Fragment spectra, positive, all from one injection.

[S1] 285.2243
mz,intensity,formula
77.0058,4,C2H5OS+
81.0700,11,C6H9+
83.0857,10,C6H11+
91.0213,2,C3H7OS+ loss of C14H26
95.0856,16,C7H11+ loss of C10H22OS
97.1013,9,C7H13+ loss of C10H20OS
105.0369,2,C4H9OS+ loss of C13H24
109.1013,14,C8H13+ loss of C9H20OS
111.1168,5,C8H15+ loss of C9H18OS
119.0525,2,C5H11OS+ loss of C12H22
123.1169,8,C9H15+ loss of C8H18OS
125.1325,2,C9H17+ loss of C8H16OS
133.0682,2,C6H13OS+ loss of C11H20
137.1326,4,C10H17+ loss of C7H16OS
147.0837,3,C7H15OS+ loss of C10H18
151.1485,3,C11H19+ loss of C6H14OS
156.0117,2,
161.0998,2,C8H17OS+ loss of C9H16
165.1638,2,C12H21+ loss of C5H12OS
175.1152,2,C9H19OS+ loss of C8H14
235.2426,3,C17H31+ loss of H2OS
285.2245,100,C17H33OS+ (precursor)
Annotation: Likely formula C17H32OS ([M+H]+, ion C17H33OS+). Confidence 0.91. Retention 777 s.

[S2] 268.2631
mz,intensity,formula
81.0701,15,C6H9+ loss of C11H25NO
83.0857,33,C6H11+ loss of C11H23NO
85.1012,7,C6H13+ loss of C11H21NO
95.0855,20,C7H11+ loss of C10H23NO
97.0647,8,C6H9O+ loss of C11H25N
97.1012,29,C7H13+ loss of C10H21NO
100.0758,12,C5H10NO+ loss of C12H24
109.1013,12,C8H13+ loss of C9H21NO
111.0806,8,C7H11O+ loss of C10H23N
111.1171,15,C8H15+ loss of C9H19NO
114.0914,10,C6H12NO+ loss of C11H22
121.1012,11,C9H13+ loss of C8H21NO
123.1169,8,C9H15+ loss of C8H19NO
125.0963,8,C8H13O+ loss of C9H21N
135.1170,14,C10H15+ loss of C7H19NO
149.1326,14,
163.1483,9,
177.1641,7,
226.2540,7,C15H32N+ loss of C2H2O
233.2265,24,C17H29+ loss of H2O + NH3
251.2375,23,C17H31O+ loss of NH3
268.2633,100,C17H34NO+ (precursor)
Annotation: Ion formula C17H34NO+; adduct and structure open. Likely class: Fatty Acyls. Confidence 1.00. Retention 779 s.

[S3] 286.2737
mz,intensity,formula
81.0689,31,C6H9+
83.0845,49,C6H11+
85.1001,11,
95.0843,37,
97.0636,13,
97.1000,50,
100.0744,12,
107.0842,15,
109.0999,23,
111.0805,14,C7H11O+ loss of C10H25NO
111.1155,21,
114.0914,16,C6H12NO+ loss of C11H24O
121.1012,22,C9H13+ loss of C8H23NO2
123.1168,17,C9H15+ loss of C8H21NO2
135.1168,28,C10H15+ loss of C7H21NO2
137.1326,12,C10H17+ loss of C7H19NO2
149.1326,23,C11H17+ loss of C6H19NO2
163.1483,18,
177.1639,15,
233.2266,35,C17H29+ loss of 2 H2O + NH3
251.2368,35,C17H31O+ loss of H2O + NH3
268.2633,100,C17H34NO+ loss of H2O
Annotation: Likely formula C17H35NO2 ([M+H]+, ion C17H36NO2+). Likely class: Fatty Acyls. Confidence 0.98. Retention 780 s.

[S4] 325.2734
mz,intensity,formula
79.0543,13,C6H7+
81.0700,91,C6H9+
83.0857,28,C6H11+
93.0700,24,C7H9+
95.0856,100,C7H11+
97.0647,12,C6H9O+
97.1011,18,C7H13+
107.0857,28,C8H11+
109.1013,64,C8H13+
121.1013,31,C9H13+
123.1168,31,C9H15+
133.1014,11,C10H13+ loss of C10H24O3
135.1167,29,C10H15+ loss of C10H22O3
137.1324,16,C10H17+ loss of C10H20O3
149.1326,14,C11H17+ loss of C9H20O3
153.1278,21,C10H17O+ loss of C10H20O2
173.1325,10,C13H17+ loss of C7H20O3
195.1381,13,C12H19O2+ loss of C8H18O
279.2679,15,
284.2944,17,
289.2510,14,C20H33O+ loss of 2 H2O
307.2627,99,C20H35O2+ loss of H2O
Annotation: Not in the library, but it fragments like FA 20:3 offset by +18.0106 = +H2O. (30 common, 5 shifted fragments) Ion formula C20H37O3+. Most simply water added: a hydrated form, or a less dehydrated ion of the same compound, position undetermined. The scaffold is a hypothesis. Retention 780 s.

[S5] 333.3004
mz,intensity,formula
85.1013,6,C6H13+
89.0598,100,
93.0700,1,
95.0856,2,
107.0704,6,C4H11O3+
107.0856,1,
133.0862,10,
149.0601,7,
150.0633,7,
151.0966,63,C6H15O4+ loss of C13H26
225.2831,1,
Annotation: Likely formula C19H40O4 ([M+H]+, ion C19H41O4+). Likely class: Organooxygen compounds. Confidence 0.98. Retention 783 s.
Chance of each structure for C19H40O4 [M+H]+: 2-[2-(2-tridecoxyethoxy)ethoxy]ethanol, CCCCCCCCCCCCCOCCOCCOCCO, p=51% | none of these, p=49%

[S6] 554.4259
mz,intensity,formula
85.1014,24,C6H13+
87.0442,5,C4H7O2+
89.0598,100,C4H9O2+
91.0577,2,
97.1013,3,
133.0860,69,C6H13O3+
177.1127,25,C8H17O4+
180.7820,2,
205.1071,8,C9H17O5+
219.1752,5,C15H23O+
221.1387,3,
239.1490,4,
255.2314,7,C16H31O2+
283.1765,4,
285.0100,3,
327.2009,30,C14H31O8+
355.0719,4,
368.7927,2,
447.3467,7,
509.4069,12,C27H57O8+ loss of CH3NO
536.5003,5,
554.4296,17,C28H60NO9+ (precursor)
Annotation: Likely formula C28H56O9 ([M+NH4]+, ion C28H60NO9+). Confidence 0.94. Retention 786 s.
Chance of each structure for C28H56O9 [M+NH4]+: CCCCCCCCCCCCCOCCOCCOCCOCCOCCOCCOCCOC=O (in silico), p=14% | none of these, p=86%

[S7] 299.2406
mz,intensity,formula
77.0058,3,C2H5OS+
81.0701,9,C6H9+
83.0857,11,C6H11+
91.0212,3,C3H7OS+
95.0856,13,C7H11+
97.1012,8,C7H13+
101.0419,2,C5H9S+ loss of C13H26O
105.0369,3,C4H9OS+ loss of C14H26
109.1013,14,C8H13+ loss of C10H22OS
111.1170,4,C8H15+ loss of C10H20OS
123.1169,11,C9H15+ loss of C9H20OS
125.1325,2,C9H17+ loss of C9H18OS
133.0681,2,C6H13OS+ loss of C12H22
137.1325,7,C10H17+ loss of C8H18OS
151.1482,3,C11H19+ loss of C7H16OS
161.1003,3,C8H17OS+ loss of C10H18
165.1640,2,C12H21+ loss of C6H14OS
175.1148,2,C9H19OS+ loss of C9H16
179.1797,2,C13H23+ loss of C5H12OS
217.1633,2,C12H25OS+ loss of C6H10
249.2584,3,C18H33+ loss of H2OS
299.2403,100,C18H35OS+ (precursor)
Annotation: Likely formula C18H34OS ([M+H]+, ion C18H35OS+). Confidence 0.91. Retention 787 s.

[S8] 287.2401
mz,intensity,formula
77.0058,6,C2H5OS+
81.0701,4,C6H9+
83.0857,15,C6H11+
85.1013,7,C6H13+
87.0264,3,C4H7S+
91.0213,5,C3H7OS+ loss of C14H28
95.0855,4,C7H11+ loss of C10H24OS
97.1012,14,C7H13+ loss of C10H22OS
101.0420,3,C5H9S+ loss of C12H26O
105.0368,4,C4H9OS+ loss of C13H26
109.1013,3,C8H13+ loss of C9H22OS
111.1168,7,C8H15+ loss of C9H20OS
115.0577,2,C6H11S+ loss of C11H24O
119.0526,3,C5H11OS+ loss of C12H24
125.1324,2,C9H17+ loss of C8H18OS
129.0733,2,C7H13S+ loss of C10H22O
133.0681,3,C6H13OS+ loss of C11H22
147.0837,3,C7H15OS+ loss of C10H20
161.0996,3,C8H17OS+ loss of C9H18
175.1154,2,C9H19OS+ loss of C8H16
203.1467,2,C11H23OS+ loss of C6H12
287.2402,100,C17H35OS+ (precursor)
Annotation: Likely formula C17H34OS ([M+H]+, ion C17H35OS+). Confidence 0.95. Retention 789 s.

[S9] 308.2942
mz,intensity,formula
81.0701,100,C6H9+
83.0857,58,C6H11+
93.0701,28,C7H9+
95.0856,100,C7H11+
97.1013,55,C7H13+
105.0700,16,C8H9+
107.0858,21,C8H11+
109.1013,78,C8H13+ loss of C12H25NO
111.1171,21,C8H15+ loss of C12H23NO
119.0855,25,C9H11+ loss of C11H27NO
121.1014,32,C9H13+ loss of C11H25NO
123.1168,38,C9H15+ loss of C11H23NO
133.1012,26,C10H13+ loss of C10H25NO
135.1171,30,C10H15+ loss of C10H23NO
137.1326,18,C10H17+ loss of C10H21NO
147.1172,22,C11H15+ loss of C9H23NO
149.1328,17,C11H17+ loss of C9H21NO
161.1329,18,C12H17+ loss of C8H21NO
175.1482,19,
273.2575,53,C20H33+ loss of H2O + NH3
291.2683,79,C20H35O+ loss of NH3
308.2947,53,C20H38NO+ (precursor)
Annotation: Ion formula C20H38NO+; adduct and structure open. Confidence 1.00. Retention 792 s.

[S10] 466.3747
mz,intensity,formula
81.0701,1,
85.1013,27,C6H13+
87.0441,12,C4H7O2+
89.0598,100,
97.1016,3,
99.1168,2,
107.0704,2,
111.1172,2,
113.1322,2,
133.0860,82,
151.0963,9,C6H15O4+
177.1118,16,
183.2121,2,
195.1226,5,C8H19O5+
221.1387,2,
239.1490,94,C10H23O6+
249.1311,2,
267.1440,6,C11H23O7+ loss of C13H29N
315.2903,2,
421.3528,29,C23H49O6+ loss of CH3NO
447.3469,6,
466.3687,7,C24H52NO7+ (precursor)
Annotation: Likely formula C24H48O7 ([M+NH4]+, ion C24H52NO7+). Likely class: Carboxylic acids and derivatives. Confidence 0.95. Retention 792 s.

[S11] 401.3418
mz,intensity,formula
81.0700,10,C6H9+
83.0856,3,C6H11+
93.0699,3,C7H9+
95.0855,12,C7H11+
97.1012,3,
107.0855,4,C8H11+
109.1012,7,C8H13+
119.0855,2,C9H11+
121.1011,3,C9H13+
123.1168,3,C9H15+
133.1012,3,C10H13+
135.1168,4,C10H15+
145.1011,3,C11H13+
147.1168,3,C11H15+
157.1013,4,C12H13+
159.1169,5,C12H15+
163.1119,3,C11H15O+
175.1118,8,C12H15O+
253.1949,2,
365.3204,8,C27H41+ loss of 2 H2O
383.3311,13,C27H43O+ loss of H2O
401.3417,100,C27H45O2+ (precursor)
Annotation: C27H44O2, seen as [M+H]+. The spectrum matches 7-Oxocholesterol, C1CC2C(C(=O)C=C3CC(O)CCC32C)C2CCC(C(C)CCCC(C)C)C12C (MSI level 2). The isomer Calcidiol (C=C1CCC(O)CC1=CC=C1CCCC2(C)C1CCC2C(C)CCCC(C)(C)O) fits about as well. Retention 793 s.

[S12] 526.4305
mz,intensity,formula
83.0858,3,
85.1013,16,C6H13+
87.0442,4,
89.0598,100,
97.1012,5,C7H13+
99.1170,3,
111.1168,4,
117.0910,4,C6H13O2+
133.0860,56,
177.1124,17,
183.2111,2,
227.2366,2,
239.1489,2,
262.1671,2,
271.2632,6,C17H35O2+
283.1748,2,
308.1708,2,
315.2889,4,
327.2016,10,C14H31O8+ loss of C13H29N
447.3466,4,
508.4726,2,
509.4044,12,C27H57O8+ loss of NH3
Annotation: Likely formula C27H56O8 ([M+NH4]+, ion C27H60NO8+). Confidence 0.96. Retention 794 s.
Chance of each structure for C27H56O8 [M+NH4]+: CCCCCCCCCCCCCOCCOCCOCCOCCOCCOCCOCCO, p=19% | CCCCCCCCCCCC(C)OCCOCCOCCOCCOCCOCCOCCO (in silico), p=10% | none of these, p=71%

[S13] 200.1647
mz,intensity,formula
79.0544,8,C6H7+ loss of C5H15NO2
81.0701,92,C6H9+ loss of C5H13NO2
83.0492,3,
83.0857,9,C6H11+ loss of C5H11NO2
85.0649,55,C5H9O+ loss of C6H13NO
91.0543,8,C7H7+ loss of C4H15NO2
93.0698,3,
95.0855,100,C7H11+ loss of C4H11NO2
97.0648,12,C6H9O+ loss of C5H13NO
99.0803,9,C6H11O+ loss of C5H11NO
105.0697,10,C8H9+ loss of C3H13NO2
107.0852,4,C8H11+ loss of C3H11NO2
119.0855,18,C9H11+ loss of C2H11NO2
121.1011,11,C9H13+ loss of C2H9NO2
123.0806,3,
123.1169,11,C9H15+ loss of C2H7NO2
137.1325,11,C10H17+ loss of CH5NO2
147.1169,69,C11H15+ loss of 2 H2O + NH3
165.1275,49,C11H17O+ loss of H2O + NH3
182.1549,3,
183.1380,20,C11H19O2+ loss of NH3
200.1642,10,C11H22NO2+ (precursor)
Annotation: Ion formula C11H22NO2+; adduct and structure open. Confidence 0.96. Retention 796 s.

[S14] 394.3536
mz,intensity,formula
81.0701,2,
83.0857,3,
85.1014,14,C6H13+
87.0442,2,
89.0598,100,
97.1012,1,
107.0704,8,C4H11O3+
109.1017,1,
133.0860,43,
151.0963,6,C6H15O4+
177.1125,11,
195.1228,53,C8H19O5+ loss of C13H29N
271.2640,1,
340.2090,1,
358.2207,2,
362.2162,2,
376.2331,3,
377.3272,26,C21H45O5+ loss of NH3
Annotation: Likely formula C21H44O5 ([M+NH4]+, ion C21H48NO5+). Likely class: Organooxygen compounds. Confidence 0.95. Retention 798 s.
Chance of each structure for C21H44O5 [M+NH4]+: 2-[2-[2-(2-tridecoxyethoxy)ethoxy]ethoxy]ethanol, CCCCCCCCCCCCCOCCOCCOCCOCCO, p=13% | 2-[2-[2-(2-tridecan-7-yloxyethoxy)ethoxy]ethoxy]ethanol, CCCCCCC(CCCCCC)OCCOCCOCCOCCO, p=6% | CCCCCCCCCCCC(C)OCCOCCOCCOCCO (in silico), p=4% | none of these, p=77%

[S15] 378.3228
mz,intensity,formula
85.1013,57,C6H13+
87.0440,5,C4H7O2+
89.0598,71,
92.8904,3,
107.0697,3,
127.1476,4,
133.0860,21,
134.0904,3,
145.9609,3,
151.0967,100,C6H15O4+
161.0812,11,C7H13O4+
179.0915,52,C7H15O5+ loss of C13H29N
229.8772,3,
241.9516,4,
261.1299,4,
333.2999,6,C19H41O4+ loss of CH3NO
342.2256,19,
360.2356,34,
Annotation: Likely formula C20H40O5 ([M+NH4]+, ion C20H44NO5+). Confidence 0.94. Retention 798 s.
Chance of each structure for C20H40O5 [M+NH4]+: CCCCCCCCCCCCCOCCOCCOCCOC=O (in silico), p=18% | none of these, p=82%

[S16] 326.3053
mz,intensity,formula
81.0701,94,C6H9+
83.0857,97,C6H11+
93.0700,21,C7H9+
95.0856,100,C7H11+
97.1013,91,C7H13+
107.0857,26,C8H11+
109.1013,59,C8H13+
111.1168,40,C8H15+
119.0856,22,C9H11+
121.1013,36,C9H13+
123.1168,30,C9H15+
133.1013,34,C10H13+ loss of C10H27NO2
135.1170,26,C10H15+ loss of C10H25NO2
147.1169,35,C11H15+ loss of C9H25NO2
149.1326,20,C11H17+ loss of C9H23NO2
161.1326,24,C12H17+ loss of C8H23NO2
175.1484,21,C13H19+ loss of C7H21NO2
273.2577,48,C20H33+ loss of 2 H2O + NH3
285.2235,28,
291.2680,75,C20H35O+ loss of H2O + NH3
308.2940,32,C20H38NO+ loss of H2O
326.3062,23,C20H40NO2+ (precursor)
Annotation: Ion formula C20H40NO2+; adduct and structure open. Confidence 0.99. Retention 798 s.

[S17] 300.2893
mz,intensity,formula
77.0058,2,
81.0701,16,C6H9+
83.0856,14,C6H11+
85.1013,16,C6H13+
89.0597,7,
95.0856,27,C7H11+
96.0890,5,
97.1012,13,C7H13+
109.1013,15,C8H13+ loss of C10H25NO2
110.1046,3,
111.1166,3,
123.1166,6,C9H15+ loss of C9H23NO2
124.1203,2,
133.0856,2,
137.1326,2,
138.1465,1,
157.7987,1,
240.2685,17,C16H34N+ loss of C2H4O2
282.2790,35,C18H36NO+ loss of H2O
283.1757,2,
283.2629,80,C18H35O2+ loss of NH3
300.2890,100,C18H38NO2+ (precursor)
Annotation: Ion formula C18H38NO2+; adduct and structure open. Likely class: Organonitrogen compounds. May be an in-source fragment. Confidence 1.00. Retention 800 s.

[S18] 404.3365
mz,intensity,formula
87.0442,100,C4H7O2+
185.0993,4,
193.0839,4,
219.1742,16,C15H23O+ loss of C7H23NO4
267.1655,5,
357.7823,5,
Annotation: Ion formula C22H46NO5+; adduct and structure open. This ion alone may not settle the call. Confidence 0.95. Retention 804 s.

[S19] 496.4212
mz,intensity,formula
87.0441,2,
89.0598,100,
107.0704,2,
133.0860,67,
151.0966,2,
177.1123,20,
195.1228,5,C8H19O5+
221.1388,1,
239.1490,4,C10H23O6+
283.1749,59,C12H27O7+
447.3480,2,
Annotation: Likely formula C26H54O7 ([M+NH4]+, ion C26H58NO7+). Likely class: Organooxygen compounds. Confidence 0.92. Retention 805 s.
Chance of each structure for C26H54O7 [M+NH4]+: 3,6,9,12,15,18-Hexaoxadotriacontan-1-ol, CCCCCCCCCCCCCCOCCOCCOCCOCCOCCOCCO, p=30% | CCCCCCCCCCCCC(C)OCCOCCOCCOCCOCCOCCO (in silico), p=7% | none of these, p=63%

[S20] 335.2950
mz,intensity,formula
79.0544,7,C6H7+
81.0701,68,C6H9+
83.0856,14,C6H11+
87.0442,100,C4H7O2+
88.0475,21,
93.0700,9,C7H9+
95.0856,76,C7H11+
97.1012,10,C7H13+
107.0853,9,C8H11+
109.1014,35,C8H13+
119.0855,6,C9H11+
121.1012,12,C9H13+
123.1169,22,C9H15+
135.1169,12,C10H15+
137.1327,8,C10H17+ loss of C12H22O2
149.1329,7,C11H17+ loss of C11H22O2
159.1167,5,C12H15+ loss of C10H24O2
161.1329,7,C12H17+ loss of C10H22O2
163.1486,5,C12H19+ loss of C10H20O2
173.1324,6,C13H17+ loss of C9H22O2
317.2855,9,C22H37O+ loss of H2O
335.2946,64,C22H39O2+ (precursor)
Annotation: Ion formula C22H39O2+; adduct and structure open. Confidence 1.00. Retention 808 s.

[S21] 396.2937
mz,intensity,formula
126.0370,1,
138.0372,1,
140.0163,2,
140.0531,1,
152.0533,8,C8H10NS+
154.0687,1,
164.0528,2,
166.0688,3,
178.0689,1,
336.2719,15,C21H38NS+ loss of C2H4O2
346.2572,11,C22H36NS+ loss of CH6O2
364.2672,100,C22H38NOS+ loss of CH4O
396.2932,24,C23H42NO2S+ (precursor)
Annotation: Likely formula C23H41NO2S ([M+H]+, ion C23H42NO2S+). Confidence 0.96. Retention 828 s.

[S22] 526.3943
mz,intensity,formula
85.1012,6,C6H13+
87.0440,24,C4H7O2+
89.0596,49,C4H9O2+
103.0390,100,C4H7O3+
103.0624,5,
103.0752,23,C5H11O2+
113.1324,7,C8H17+
117.0909,5,C6H13O2+
128.1071,7,
131.0700,8,C6H11O3+
133.0858,18,C6H13O3+
147.0657,4,C6H11O4+
147.1014,8,C7H15O3+
424.4117,6,
Annotation: Likely formula C26H52O9 ([M+NH4]+, ion C26H56NO9+). Likely class: Carboxylic acids and derivatives. Confidence 0.98. Retention 839 s.
Chance of each structure for C26H52O9 [M+NH4]+: CCCCCCCCCCCCOCCOCCOCCOCCOCCOCCOCC(=O)O, p=24% | none of these, p=76%

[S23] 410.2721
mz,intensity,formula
87.0440,5,C4H7O2+
95.0863,4,C7H11+
101.9060,4,
105.1170,4,
115.0754,5,C6H11O2+
126.0369,5,C6H8NS+
152.0526,7,C8H10NS+
166.0670,4,
209.2632,4,
248.1474,5,C15H22NS+ loss of C8H18O3
252.1435,6,
266.1572,6,C15H24NOS+ loss of C8H16O2
336.6645,5,
342.2249,42,C22H32NS+ loss of CH8O3
360.2357,91,C22H34NOS+ loss of CH6O2
378.2458,100,C22H36NO2S+ loss of CH4O
410.2703,71,C23H40NO3S+ (precursor)
Annotation: Likely formula C23H39NO3S ([M+H]+, ion C23H40NO3S+). Confidence 0.91. Retention 840 s.

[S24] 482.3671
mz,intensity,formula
85.1013,10,C6H13+
87.0440,10,C4H7O2+
89.0598,62,C4H9O2+
103.0390,100,C4H7O3+
103.0751,24,C5H11O2+
131.0705,7,C6H11O3+
133.0862,20,C6H13O3+
147.1019,23,C7H15O3+
221.0837,6,
231.0620,5,
257.2479,8,C16H33O2+
264.2691,11,C18H34N+
297.1532,9,C12H25O8+ loss of C12H27N
367.9537,6,
Annotation: Likely formula C24H48O8 ([M+NH4]+, ion C24H52NO8+). Likely class: Carboxylic acids and derivatives. Confidence 0.94. Retention 842 s.

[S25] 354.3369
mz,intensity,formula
81.0701,50,C6H9+
83.0856,58,C6H11+
85.1016,12,C6H13+
95.0856,46,C7H11+
97.1013,100,C7H13+
103.0755,31,C5H11O2+
109.1014,31,C8H13+
111.1167,55,C8H15+
121.1011,17,C9H13+
123.1169,26,C9H15+
125.1327,23,C9H17+
135.1168,14,C10H15+
141.1277,16,C9H17O+
147.1165,12,C11H15+
149.1329,15,C11H17+
175.1487,16,C13H19+ loss of C9H25NO2
189.1642,15,C14H21+ loss of C8H23NO2
301.2874,12,C22H37+ loss of 2 H2O + NH3
309.3151,13,C21H41O+ loss of CH3NO
319.2995,34,C22H39O+ loss of H2O + NH3
337.3098,17,C22H41O2+ loss of NH3
354.3361,30,C22H44NO2+ (precursor)
Annotation: Ion formula C22H44NO2+; adduct and structure open. Confidence 0.96. Retention 844 s.
